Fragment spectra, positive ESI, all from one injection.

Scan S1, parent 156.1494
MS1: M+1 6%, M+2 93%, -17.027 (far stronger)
strong (>30%): 113.107 [C6H13N2+ loss of C2H5N]
medium (5-30%): 70.065 [C4H8N+ loss of C4H10N2] 96.081 [C6H10N+ loss of C2H8N2]
weak (<5%): 58.065 [C3H8N+ loss of C5H10N2] 72.081 156.150 [C8H18N3+ (precursor)]
-> C8H18N3+; most likely C8H17N3 as [M+H]+. No structure assigned. Estimated probability 0.89. RT = 15.3 min Collision energy 40.
Structure candidates for C8H17N3 [M+H]+, most likely first: 1-[2-(aziridin-1-yl)ethyl]piperazine, C1CN(CCN2CC2)CCN1 (0.10); something else (0.90)

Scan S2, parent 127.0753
strong (>30%): 81.070 [C6H9+ loss of CH2O2] 109.065 [C7H9O+ loss of H2O] 109.101 127.075 [C7H11O2+ (precursor)]
medium (5-30%): 55.054 [C4H7+ loss of C3H4O2] 66.969 73.065 [C4H9O+ loss of C3H2O] 79.054 [C6H7+ loss of CH4O2] 80.951 109.073
-> C7H11O2+; most likely C7H10O2 as [M+H]+. No structure assigned. Estimated probability 0.99. RT = 15.4 min Collision energy 40.

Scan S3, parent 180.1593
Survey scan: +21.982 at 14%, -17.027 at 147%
strong (>30%): 89.060 [C4H9O2+ loss of C4H13NO] 101.096 [C6H13O+ loss of C2H9NO2] 107.070 [C4H11O3+ loss of C4H11N] 124.131 163.133 [C8H19O3+ loss of NH3]
-> Composition C8H22NO3+; not identified further. Estimated probability 1.00. RT = 15.4 min Collision energy 40.

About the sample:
Instrument: Thermo Q Exactive HF-X Orbitrap
Method: data-dependent MS/MS, positive mode
Run type: pooled QC
Run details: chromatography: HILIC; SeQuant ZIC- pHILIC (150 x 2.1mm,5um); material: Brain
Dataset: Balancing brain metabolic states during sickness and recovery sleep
